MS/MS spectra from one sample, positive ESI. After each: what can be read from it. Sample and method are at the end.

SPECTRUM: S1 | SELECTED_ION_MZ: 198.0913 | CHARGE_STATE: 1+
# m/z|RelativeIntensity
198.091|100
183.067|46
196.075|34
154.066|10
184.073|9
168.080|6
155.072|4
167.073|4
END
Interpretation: The ion is C13H12NO+. RT 522 s.
Fragment ions: 198.091: C13H12NO+ precursor | 183.067: C12H9NO+• | 168.080: C12H10N+ (loss of CH2O) | 154.066: C11H8N+ (loss of C2H4O)

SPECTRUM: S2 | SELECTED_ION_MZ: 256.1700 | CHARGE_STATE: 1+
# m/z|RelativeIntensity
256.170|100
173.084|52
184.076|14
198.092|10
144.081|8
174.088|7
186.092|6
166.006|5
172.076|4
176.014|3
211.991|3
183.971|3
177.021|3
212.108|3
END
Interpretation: The ion is C17H22NO+. Class: Quinolines and derivatives. RT 588 s.
Fragment ions: 256.170: C17H22NO+ precursor | 212.108: C14H14NO+ (loss of C3H8) | 198.092: C13H12NO+ (loss of C4H10) | 186.092: C12H12NO+ (loss of C5H10) | 184.076: C12H10NO+ (loss of C5H12) | 173.084: C11H11NO+• | 172.076: C11H10NO+ (loss of C6H12) | 144.081: C10H10N+

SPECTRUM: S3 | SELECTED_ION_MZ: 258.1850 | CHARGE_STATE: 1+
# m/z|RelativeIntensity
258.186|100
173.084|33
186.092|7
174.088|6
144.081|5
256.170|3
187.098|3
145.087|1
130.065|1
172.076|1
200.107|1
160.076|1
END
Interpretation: [M+H]+, C17H23NO, CCCCCCCc1nc2ccccc2c(O)c1C, HMHQ [level 2]. RT 553 s.
Fragment ions: 258.186: C17H24NO+ precursor | 200.107: C13H14NO+ (piece *CCCc1nc2ccccc2c(O)c1C) | 186.092: C12H12NO+ (piece *CCc1nc2ccccc2c(O)c1C) | 173.084: C11H11NO+• | 172.076: C11H10NO+ (piece *Cc1nc2ccccc2c(O)c1C) | 160.076: C10H10NO+ (piece *c1nc2ccccc2c(O)c1C) | 144.081: C10H10N+ | 130.065: C9H8N+

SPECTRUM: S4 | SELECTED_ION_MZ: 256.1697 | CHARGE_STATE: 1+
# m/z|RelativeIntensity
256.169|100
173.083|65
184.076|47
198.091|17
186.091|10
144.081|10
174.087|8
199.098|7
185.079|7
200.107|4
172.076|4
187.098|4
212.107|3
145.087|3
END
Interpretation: [M+H]+, C17H21NO, c1cccc2c(=O)c(C)c(CC=CCCCC)[nH]c12, 2-(2-Heptenyl)-3-methyl-4-quinolinol [level 2]. RT 568 s.
Fragment ions: 256.169: C17H22NO+ precursor | 212.107: C14H14NO+ (loss of C3H8) | 200.107: C13H14NO+ (piece *C=CCc1[nH]c2ccccc2c(=O)c1C) | 199.098: C13H13NO+• | 198.091: C13H12NO+ (piece *C=CCc1[nH]c2ccccc2c(=O)c1C) | 186.091: C12H12NO+ (loss of C5H10) | 184.076: C12H10NO+ (loss of C5H12) | 173.083: C11H11NO+• | 172.076: C11H10NO+ (piece *Cc1[nH]c2ccccc2c(=O)c1C) | 144.081: C10H10N+

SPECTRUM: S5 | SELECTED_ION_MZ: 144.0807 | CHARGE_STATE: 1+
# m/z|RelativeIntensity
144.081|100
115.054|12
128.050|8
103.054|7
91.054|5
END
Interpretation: The ion is C10H10N+. RT 523 s.
Fragment ions: 144.081: C10H10N+ precursor | 128.050: C9H6N+ (loss of CH4) | 115.054: C9H7+ (loss of CH3N) | 103.054: C8H7+ (loss of C2H3N) | 91.054: C7H7+ (loss of C3H3N)

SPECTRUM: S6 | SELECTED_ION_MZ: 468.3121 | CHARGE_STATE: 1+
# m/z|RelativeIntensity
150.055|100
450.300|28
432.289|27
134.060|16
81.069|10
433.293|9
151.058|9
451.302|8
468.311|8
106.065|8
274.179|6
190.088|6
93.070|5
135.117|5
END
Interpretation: Likely formula C29H41NO4 ([M+H]+, ion C29H42NO4+). Class: Prenol lipids. RT 757 s.
Ranked candidates for C29H41NO4 [M+H]+: 48% Xanthomonic acid, CC(=CCCC(C)=CCc1cc(C(=O)O)ccc1N)CCC=C(C)CCC=C(C)CCC(=O)O | 52% none of these
Fragment ions: 468.311: C29H42NO4+ precursor | 450.300: C29H40NO3+ (loss of H2O) | 432.289: C29H38NO2+ (loss of 2 H2O) | 274.179: C17H24NO2+ | 150.055: C8H8NO2+ | 135.117: C10H15+ | 134.060: C8H8NO+ | 106.065: C7H8N+ | 93.070: C7H9+ | 81.069: C6H9+

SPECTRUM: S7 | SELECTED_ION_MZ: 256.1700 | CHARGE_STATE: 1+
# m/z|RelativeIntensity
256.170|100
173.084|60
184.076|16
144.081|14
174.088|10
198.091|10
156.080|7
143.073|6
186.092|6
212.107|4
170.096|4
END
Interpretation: Tentative: 2-(2-Heptenyl)-3-methyl-4-quinolinol (C17H21NO, [M+H]+), CCCCC=CCc1[nH]c2ccccc2c(=O)c1C, or a close isomer. RT 620 s.
Fragment ions: 256.170: C17H22NO+ precursor | 212.107: C14H14NO+ (loss of C3H8) | 198.091: C13H12NO+ (loss of C4H10) | 186.092: C12H12NO+ (loss of C5H10) | 184.076: C12H10NO+ (loss of C5H12) | 173.084: C11H11NO+• | 144.081: C10H10N+

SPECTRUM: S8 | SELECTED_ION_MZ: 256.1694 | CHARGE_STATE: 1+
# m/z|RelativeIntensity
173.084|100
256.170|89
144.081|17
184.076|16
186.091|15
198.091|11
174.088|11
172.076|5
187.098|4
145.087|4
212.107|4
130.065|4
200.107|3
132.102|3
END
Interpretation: 2-(2-Heptenyl)-3-methyl-4-quinolinol, C17H21NO, [M+H]+, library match (level 2). SMILES CCCCC=CCc1[nH]c2ccccc2c(=O)c1C. RT 549 s.
Fragment ions: 256.170: C17H22NO+ precursor | 212.107: C14H14NO+ (loss of C3H8) | 200.107: C13H14NO+ (piece *C=CCc1[nH]c2ccccc2c(=O)c1C) | 198.091: C13H12NO+ (piece *C=CCc1[nH]c2ccccc2c(=O)c1C) | 186.091: C12H12NO+ (loss of C5H10) | 184.076: C12H10NO+ (loss of C5H12) | 173.084: C11H11NO+• | 172.076: C11H10NO+ (piece *Cc1[nH]c2ccccc2c(=O)c1C) | 144.081: C10H10N+ | 130.065: C9H8N+

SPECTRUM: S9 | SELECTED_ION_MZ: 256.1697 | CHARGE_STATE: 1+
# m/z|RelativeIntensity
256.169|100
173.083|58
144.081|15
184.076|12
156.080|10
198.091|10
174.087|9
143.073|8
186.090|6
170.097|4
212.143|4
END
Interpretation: C17H21NO, [M+H]+: 2-(2-Heptenyl)-3-methyl-4-quinolinol or an isomer (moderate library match). CCCCC=CCc1[nH]c2ccccc2c(=O)c1C. RT 614 s.
Fragment ions: 256.169: C17H22NO+ precursor | 198.091: C13H12NO+ (loss of C4H10) | 186.090: C12H12NO+ (loss of C5H10) | 184.076: C12H10NO+ (loss of C5H12) | 173.083: C11H11NO+• | 144.081: C10H10N+

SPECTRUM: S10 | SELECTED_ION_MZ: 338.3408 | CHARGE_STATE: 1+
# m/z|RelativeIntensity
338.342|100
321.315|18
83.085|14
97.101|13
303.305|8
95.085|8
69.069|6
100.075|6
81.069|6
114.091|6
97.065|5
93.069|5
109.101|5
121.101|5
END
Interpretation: Likely formula C22H43NO ([M+H]+, ion C22H44NO+). RT 1036 s.
Fragment ions: 338.342: C22H44NO+ precursor | 321.315: C22H41O+ (loss of NH3) | 303.305: C22H39+ (loss of H2O + NH3) | 121.101: C9H13+ | 114.091: C6H12NO+ | 109.101: C8H13+ | 100.075: C5H10NO+ | 97.101: C7H13+ | 97.065: C6H9O+ | 95.085: C7H11+ | 93.069: C7H9+ | 83.085: C6H11+ | 81.069: C6H9+ | 69.069: C5H9+

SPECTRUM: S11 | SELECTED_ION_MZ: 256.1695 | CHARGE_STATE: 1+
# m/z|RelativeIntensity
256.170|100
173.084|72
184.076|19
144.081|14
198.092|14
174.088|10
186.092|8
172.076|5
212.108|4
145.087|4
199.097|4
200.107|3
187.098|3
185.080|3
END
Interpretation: The ion is C17H22NO+. Class: Quinolines and derivatives. RT 548 s.
Fragment ions: 256.170: C17H22NO+ precursor | 212.108: C14H14NO+ (loss of C3H8) | 200.107: C13H14NO+ (loss of C4H8) | 198.092: C13H12NO+ (loss of C4H10) | 186.092: C12H12NO+ (loss of C5H10) | 184.076: C12H10NO+ (loss of C5H12) | 173.084: C11H11NO+• | 172.076: C11H10NO+ (loss of C6H12) | 144.081: C10H10N+

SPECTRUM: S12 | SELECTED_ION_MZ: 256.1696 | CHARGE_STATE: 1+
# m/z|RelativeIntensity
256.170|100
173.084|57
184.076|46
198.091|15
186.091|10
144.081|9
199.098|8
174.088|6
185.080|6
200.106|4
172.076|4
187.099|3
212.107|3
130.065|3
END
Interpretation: C17H21NO, seen as [M+H]+. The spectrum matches 2-(2-Heptenyl)-3-methyl-4-quinolinol, CCCCC=CCc1[nH]c2ccccc2c(=O)c1C (MSI level 2). RT 567 s.
Fragment ions: 256.170: C17H22NO+ precursor | 212.107: C14H14NO+ (loss of C3H8) | 200.106: C13H14NO+ (piece *C=CCc1[nH]c2ccccc2c(=O)c1C) | 199.098: C13H13NO+• | 198.091: C13H12NO+ (piece *C=CCc1[nH]c2ccccc2c(=O)c1C) | 186.091: C12H12NO+ (loss of C5H10) | 184.076: C12H10NO+ (loss of C5H12) | 173.084: C11H11NO+• | 172.076: C11H10NO+ (piece *Cc1[nH]c2ccccc2c(=O)c1C) | 144.081: C10H10N+ | 130.065: C9H8N+

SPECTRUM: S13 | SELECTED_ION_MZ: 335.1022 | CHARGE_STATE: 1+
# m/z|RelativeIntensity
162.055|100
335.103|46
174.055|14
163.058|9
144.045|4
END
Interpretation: Likely formula C19H14N2O4 ([M+H]+, ion C19H15N2O4+). RT 515 s.
Ranked candidates for C19H14N2O4 [M+H]+: 34% O=c1[nH]c2ccccc2c(O)c1Cc1c(O)c2ccccc2[nH]c1=O | 66% none of these
Fragment ions: 335.103: C19H15N2O4+ precursor | 174.055: C10H8NO2+ | 162.055: C9H8NO2+ | 144.045: C9H6NO+

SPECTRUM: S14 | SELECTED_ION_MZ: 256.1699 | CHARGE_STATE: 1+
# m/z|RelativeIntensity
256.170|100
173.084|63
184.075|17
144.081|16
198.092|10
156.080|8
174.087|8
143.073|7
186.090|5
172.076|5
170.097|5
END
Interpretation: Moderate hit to 2-(2-Heptenyl)-3-methyl-4-quinolinol, C(C=CCc1[nH]c2ccccc2c(=O)c1C)CCC; C17H21NO as [M+H]+. The formula is firmer than the structure. RT 622 s.
Fragment ions: 256.170: C17H22NO+ precursor | 198.092: C13H12NO+ (loss of C4H10) | 186.090: C12H12NO+ (loss of C5H10) | 184.075: C12H10NO+ (loss of C5H12) | 173.084: C11H11NO+• | 172.076: C11H10NO+ (loss of C6H12) | 144.081: C10H10N+

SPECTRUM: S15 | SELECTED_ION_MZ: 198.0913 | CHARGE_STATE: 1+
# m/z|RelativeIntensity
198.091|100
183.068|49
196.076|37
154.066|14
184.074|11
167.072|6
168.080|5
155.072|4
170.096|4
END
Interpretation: The ion is C13H12NO+. RT 523 s.
Fragment ions: 198.091: C13H12NO+ precursor | 183.068: C12H9NO+• | 170.096: C12H12N+ (loss of CO) | 168.080: C12H10N+ (loss of CH2O) | 167.072: C12H9N+• | 154.066: C11H8N+ (loss of C2H4O)

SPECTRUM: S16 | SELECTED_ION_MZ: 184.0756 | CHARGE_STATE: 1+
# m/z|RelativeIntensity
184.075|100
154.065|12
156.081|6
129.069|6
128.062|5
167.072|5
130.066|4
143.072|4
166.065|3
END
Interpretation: The ion is C12H10NO+. RT 523 s.
Fragment ions: 184.075: C12H10NO+ precursor | 167.072: C12H9N+• | 166.065: C12H8N+ (loss of H2O) | 156.081: C11H10N+ (loss of CO) | 154.065: C11H8N+ (loss of CH2O) | 143.072: C10H9N+• | 130.066: C9H8N+ (loss of C3H2O) | 129.069: C10H9+ (loss of C2HNO) | 128.062: C10H8+•

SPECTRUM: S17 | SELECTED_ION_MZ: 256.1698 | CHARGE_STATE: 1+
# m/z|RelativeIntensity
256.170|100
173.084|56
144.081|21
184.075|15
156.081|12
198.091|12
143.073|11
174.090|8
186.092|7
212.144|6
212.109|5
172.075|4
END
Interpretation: C17H21NO, [M+H]+: 2-(2-Heptenyl)-3-methyl-4-quinolinol or an isomer (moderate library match). CCCCC=CCc1[nH]c2ccccc2c(=O)c1C. RT 613 s.
Fragment ions: 256.170: C17H22NO+ precursor | 198.091: C13H12NO+ (loss of C4H10) | 186.092: C12H12NO+ (loss of C5H10) | 184.075: C12H10NO+ (loss of C5H12) | 173.084: C11H11NO+• | 172.075: C11H10NO+ (loss of C6H12) | 144.081: C10H10N+

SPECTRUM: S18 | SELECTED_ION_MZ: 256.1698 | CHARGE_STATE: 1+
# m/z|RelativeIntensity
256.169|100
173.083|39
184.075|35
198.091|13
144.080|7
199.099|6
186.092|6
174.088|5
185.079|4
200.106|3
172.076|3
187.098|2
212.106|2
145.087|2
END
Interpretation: C17H21NO, seen as [M+H]+. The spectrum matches 2-(2-Heptenyl)-3-methyl-4-quinolinol, Cc1c(CC=CCCCC)[nH]c2ccccc2c1=O (MSI level 2). RT 574 s.
Fragment ions: 256.169: C17H22NO+ precursor | 212.106: C14H14NO+ (loss of C3H8) | 200.106: C13H14NO+ (piece *C=CCc1[nH]c2ccccc2c(=O)c1C) | 199.099: C13H13NO+• | 198.091: C13H12NO+ (piece *C=CCc1[nH]c2ccccc2c(=O)c1C) | 186.092: C12H12NO+ (loss of C5H10) | 184.075: C12H10NO+ (loss of C5H12) | 173.083: C11H11NO+• | 172.076: C11H10NO+ (piece *Cc1[nH]c2ccccc2c(=O)c1C) | 144.080: C10H10N+

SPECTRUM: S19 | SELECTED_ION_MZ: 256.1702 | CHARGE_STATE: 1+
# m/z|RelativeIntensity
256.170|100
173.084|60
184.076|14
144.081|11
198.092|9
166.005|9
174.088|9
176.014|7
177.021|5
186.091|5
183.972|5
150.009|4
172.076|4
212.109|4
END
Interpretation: The ion is C17H22NO+. Class: Quinolines and derivatives. RT 603 s.
Fragment ions: 256.170: C17H22NO+ precursor | 198.092: C13H12NO+ (loss of C4H10) | 186.091: C12H12NO+ (loss of C5H10) | 184.076: C12H10NO+ (loss of C5H12) | 173.084: C11H11NO+• | 172.076: C11H10NO+ (loss of C6H12) | 144.081: C10H10N+

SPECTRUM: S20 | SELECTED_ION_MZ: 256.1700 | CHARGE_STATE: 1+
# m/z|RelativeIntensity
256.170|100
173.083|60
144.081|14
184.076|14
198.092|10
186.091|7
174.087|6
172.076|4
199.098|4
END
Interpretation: 2-(2-Heptenyl)-3-methyl-4-quinolinol, C17H21NO, [M+H]+, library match (level 2). SMILES CCCCC=CCc1[nH]c2ccccc2c(=O)c1C. RT 606 s.
Fragment ions: 256.170: C17H22NO+ precursor | 198.092: C13H12NO+ (piece *C=CCc1[nH]c2ccccc2c(=O)c1C) | 186.091: C12H12NO+ (loss of C5H10) | 184.076: C12H10NO+ (loss of C5H12) | 173.083: C11H11NO+• | 172.076: C11H10NO+ (piece *Cc1[nH]c2ccccc2c(=O)c1C) | 144.081: C10H10N+

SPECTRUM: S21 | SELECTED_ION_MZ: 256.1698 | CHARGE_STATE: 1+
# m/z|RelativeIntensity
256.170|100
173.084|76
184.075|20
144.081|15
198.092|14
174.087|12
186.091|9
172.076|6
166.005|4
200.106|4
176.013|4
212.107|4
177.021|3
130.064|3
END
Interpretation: The ion is C17H22NO+. RT 605 s.
Fragment ions: 256.170: C17H22NO+ precursor | 212.107: C14H14NO+ (loss of C3H8) | 200.106: C13H14NO+ (loss of C4H8) | 198.092: C13H12NO+ (loss of C4H10) | 186.091: C12H12NO+ (loss of C5H10) | 184.075: C12H10NO+ (loss of C5H12) | 173.084: C11H11NO+• | 172.076: C11H10NO+ (loss of C6H12) | 144.081: C10H10N+

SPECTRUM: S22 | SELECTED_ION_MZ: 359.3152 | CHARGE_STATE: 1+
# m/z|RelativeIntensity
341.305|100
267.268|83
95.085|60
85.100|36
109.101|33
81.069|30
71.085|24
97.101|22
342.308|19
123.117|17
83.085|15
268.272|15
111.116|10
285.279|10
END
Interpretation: [M+H]+ of C21H42O4. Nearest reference: MG 18:0; the fit is partial. RT 944 s.
Fragment ions: 341.305: C21H41O3+ (loss of H2O) | 285.279: C18H37O2+ (loss of C3H6O2) | 267.268: C18H35O+ (loss of C3H8O3) | 123.117: C9H15+ | 111.116: C8H15+ | 109.101: C8H13+ | 97.101: C7H13+ | 95.085: C7H11+ | 85.100: C6H13+ | 83.085: C6H11+ | 81.069: C6H9+ | 71.085: C5H11+

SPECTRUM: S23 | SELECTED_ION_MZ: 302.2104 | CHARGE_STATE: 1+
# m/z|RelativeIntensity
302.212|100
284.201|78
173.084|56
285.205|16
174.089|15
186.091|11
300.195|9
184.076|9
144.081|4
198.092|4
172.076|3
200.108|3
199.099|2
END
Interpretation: Likely formula C19H27NO2 ([M+H]+, ion C19H28NO2+). RT 519 s.
Fragment ions: 302.212: C19H28NO2+ precursor | 284.201: C19H26NO+ (loss of H2O) | 200.108: C13H14NO+ | 186.091: C12H12NO+ | 173.084: C11H11NO+• | 172.076: C11H10NO+ | 144.081: C10H10N+

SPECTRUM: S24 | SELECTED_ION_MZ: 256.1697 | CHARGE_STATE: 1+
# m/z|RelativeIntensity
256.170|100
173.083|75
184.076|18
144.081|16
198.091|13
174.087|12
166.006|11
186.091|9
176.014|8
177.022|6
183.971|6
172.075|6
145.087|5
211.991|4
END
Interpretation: The ion is C17H22NO+. Class: Quinolines and derivatives. RT 589 s.
Fragment ions: 256.170: C17H22NO+ precursor | 198.091: C13H12NO+ (loss of C4H10) | 186.091: C12H12NO+ (loss of C5H10) | 184.076: C12H10NO+ (loss of C5H12) | 173.083: C11H11NO+• | 172.075: C11H10NO+ (loss of C6H12) | 144.081: C10H10N+

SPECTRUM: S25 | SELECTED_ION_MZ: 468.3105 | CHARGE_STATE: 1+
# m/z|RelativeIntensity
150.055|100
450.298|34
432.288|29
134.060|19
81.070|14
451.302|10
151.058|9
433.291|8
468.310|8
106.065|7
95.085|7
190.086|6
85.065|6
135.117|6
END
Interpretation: The ion is C29H42NO4+. RT 760 s.
Fragment ions: 468.310: C29H42NO4+ precursor | 450.298: C29H40NO3+ (loss of H2O) | 432.288: C29H38NO2+ (loss of 2 H2O) | 190.086: C11H12NO2+ | 150.055: C8H8NO2+ | 135.117: C10H15+ | 134.060: C8H8NO+ | 106.065: C7H8N+ | 95.085: C7H11+ | 85.065: C5H9O+ | 81.070: C6H9+

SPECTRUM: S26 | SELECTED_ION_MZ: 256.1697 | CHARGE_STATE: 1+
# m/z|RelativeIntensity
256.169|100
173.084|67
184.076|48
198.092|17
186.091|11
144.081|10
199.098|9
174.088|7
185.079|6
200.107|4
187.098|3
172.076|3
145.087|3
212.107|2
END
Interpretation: [M+H]+ of 2-(2-Heptenyl)-3-methyl-4-quinolinol (C17H21NO); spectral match. CCCCC=CCc1[nH]c2ccccc2c(=O)c1C. RT 566 s.
Fragment ions: 256.169: C17H22NO+ precursor | 212.107: C14H14NO+ (loss of C3H8) | 200.107: C13H14NO+ (piece *C=CCc1[nH]c2ccccc2c(=O)c1C) | 199.098: C13H13NO+• | 198.092: C13H12NO+ (piece *C=CCc1[nH]c2ccccc2c(=O)c1C) | 186.091: C12H12NO+ (loss of C5H10) | 184.076: C12H10NO+ (loss of C5H12) | 173.084: C11H11NO+• | 172.076: C11H10NO+ (piece *Cc1[nH]c2ccccc2c(=O)c1C) | 144.081: C10H10N+

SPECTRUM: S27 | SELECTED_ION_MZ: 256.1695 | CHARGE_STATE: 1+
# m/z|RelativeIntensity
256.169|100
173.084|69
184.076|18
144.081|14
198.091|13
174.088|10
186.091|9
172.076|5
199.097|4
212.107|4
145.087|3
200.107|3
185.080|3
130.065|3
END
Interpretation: The ion is C17H22NO+. RT 546 s.
Fragment ions: 256.169: C17H22NO+ precursor | 212.107: C14H14NO+ (loss of C3H8) | 200.107: C13H14NO+ (loss of C4H8) | 198.091: C13H12NO+ (loss of C4H10) | 186.091: C12H12NO+ (loss of C5H10) | 184.076: C12H10NO+ (loss of C5H12) | 173.084: C11H11NO+• | 172.076: C11H10NO+ (loss of C6H12) | 144.081: C10H10N+

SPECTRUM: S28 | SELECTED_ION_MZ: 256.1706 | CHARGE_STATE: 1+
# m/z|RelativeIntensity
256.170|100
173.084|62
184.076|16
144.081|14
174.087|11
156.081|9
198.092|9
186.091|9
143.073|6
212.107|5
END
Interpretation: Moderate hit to 2-(2-Heptenyl)-3-methyl-4-quinolinol, CCCCC=CCc1[nH]c2ccccc2c(=O)c1C; C17H21NO as [M+H]+. The formula is firmer than the structure. RT 619 s.
Fragment ions: 256.170: C17H22NO+ precursor | 212.107: C14H14NO+ (loss of C3H8) | 198.092: C13H12NO+ (loss of C4H10) | 186.091: C12H12NO+ (loss of C5H10) | 184.076: C12H10NO+ (loss of C5H12) | 173.084: C11H11NO+• | 144.081: C10H10N+

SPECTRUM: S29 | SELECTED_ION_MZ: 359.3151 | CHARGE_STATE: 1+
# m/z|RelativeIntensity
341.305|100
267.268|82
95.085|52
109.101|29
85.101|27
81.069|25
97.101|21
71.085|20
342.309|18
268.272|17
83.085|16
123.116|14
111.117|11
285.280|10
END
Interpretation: Level 3: C21H42O4 | [M+H]+ | MG 18:0 or isomer. RT 957 s.
Fragment ions: 341.305: C21H41O3+ (loss of H2O) | 285.280: C18H37O2+ (loss of C3H6O2) | 267.268: C18H35O+ (loss of C3H8O3) | 123.116: C9H15+ | 111.117: C8H15+ | 109.101: C8H13+ | 97.101: C7H13+ | 95.085: C7H11+ | 85.101: C6H13+ | 83.085: C6H11+ | 81.069: C6H9+ | 71.085: C5H11+

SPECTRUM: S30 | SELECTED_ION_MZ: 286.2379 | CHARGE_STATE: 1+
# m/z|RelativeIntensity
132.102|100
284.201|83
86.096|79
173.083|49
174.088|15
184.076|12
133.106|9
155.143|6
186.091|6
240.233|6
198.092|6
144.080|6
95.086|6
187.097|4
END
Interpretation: Likely formula C16H31NO3 ([M+H]+, ion C16H32NO3+). Class: Carboxylic acids and derivatives. RT 650 s.
Ranked candidates for C16H31NO3 [M+H]+: 25% Leu-C10:0, CCCCCCCCCC(=O)NC(CC(C)C)C(=O)O | 4% 2-(decanoylamino)hexanoic acid, CCCCCCCCCC(=O)NC(CCCC)C(=O)O | 71% none of these
Fragment ions: 240.233: C15H30NO+ (loss of CH2O2) | 155.143: C10H19O+ | 132.102: C6H14NO2+ | 95.086: C7H11+ | 86.096: C5H12N+

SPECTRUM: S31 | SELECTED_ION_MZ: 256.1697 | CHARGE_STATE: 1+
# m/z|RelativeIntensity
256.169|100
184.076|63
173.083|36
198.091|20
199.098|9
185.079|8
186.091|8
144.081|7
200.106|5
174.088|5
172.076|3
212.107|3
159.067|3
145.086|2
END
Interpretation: 2-(2-Heptenyl)-3-methyl-4-quinolinol, C17H21NO, [M+H]+, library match (level 2). SMILES c1(C)c(CC=CCCCC)[nH]c2ccccc2c1=O. RT 518 s.
Fragment ions: 256.169: C17H22NO+ precursor | 212.107: C14H14NO+ (loss of C3H8) | 200.106: C13H14NO+ (piece *C=CCc1[nH]c2ccccc2c(=O)c1C) | 199.098: C13H13NO+• | 198.091: C13H12NO+ (piece *C=CCc1[nH]c2ccccc2c(=O)c1C) | 186.091: C12H12NO+ (loss of C5H10) | 184.076: C12H10NO+ (loss of C5H12) | 173.083: C11H11NO+• | 172.076: C11H10NO+ (piece *Cc1[nH]c2ccccc2c(=O)c1C) | 144.081: C10H10N+

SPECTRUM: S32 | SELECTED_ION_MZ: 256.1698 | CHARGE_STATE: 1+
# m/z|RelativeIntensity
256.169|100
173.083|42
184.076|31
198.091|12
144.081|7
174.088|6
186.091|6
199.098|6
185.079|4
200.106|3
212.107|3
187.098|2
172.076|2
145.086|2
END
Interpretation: 2-(2-Heptenyl)-3-methyl-4-quinolinol, C17H21NO, [M+H]+, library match (level 2). SMILES CCCCC=CCc1[nH]c2ccccc2c(=O)c1C. RT 575 s.
Fragment ions: 256.169: C17H22NO+ precursor | 212.107: C14H14NO+ (loss of C3H8) | 200.106: C13H14NO+ (piece *C=CCc1[nH]c2ccccc2c(=O)c1C) | 199.098: C13H13NO+• | 198.091: C13H12NO+ (piece *C=CCc1[nH]c2ccccc2c(=O)c1C) | 186.091: C12H12NO+ (loss of C5H10) | 184.076: C12H10NO+ (loss of C5H12) | 173.083: C11H11NO+• | 172.076: C11H10NO+ (piece *Cc1[nH]c2ccccc2c(=O)c1C) | 144.081: C10H10N+

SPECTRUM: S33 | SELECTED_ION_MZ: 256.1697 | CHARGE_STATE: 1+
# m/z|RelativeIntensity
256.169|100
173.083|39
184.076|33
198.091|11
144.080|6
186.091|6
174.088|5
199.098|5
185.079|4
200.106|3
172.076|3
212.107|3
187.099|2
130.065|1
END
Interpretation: Putatively 2-(2-Heptenyl)-3-methyl-4-quinolinol (C17H21NO, [M+H]+): CCCCC=CCc1[nH]c2ccccc2c(=O)c1C. RT 573 s.
Fragment ions: 256.169: C17H22NO+ precursor | 212.107: C14H14NO+ (loss of C3H8) | 200.106: C13H14NO+ (piece *C=CCc1[nH]c2ccccc2c(=O)c1C) | 199.098: C13H13NO+• | 198.091: C13H12NO+ (piece *C=CCc1[nH]c2ccccc2c(=O)c1C) | 186.091: C12H12NO+ (loss of C5H10) | 184.076: C12H10NO+ (loss of C5H12) | 173.083: C11H11NO+• | 172.076: C11H10NO+ (piece *Cc1[nH]c2ccccc2c(=O)c1C) | 144.080: C10H10N+ | 130.065: C9H8N+

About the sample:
Species: Burkholderia
Instrument: impact
Preparation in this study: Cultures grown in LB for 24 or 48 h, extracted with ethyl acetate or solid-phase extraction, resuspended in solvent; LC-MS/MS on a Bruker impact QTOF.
Time: 48 h
Extract: solid-phase extraction
Medium: LB
Strain: Burkholderia ambifaria H14274
Title: Burkholderia trimethoprim LB
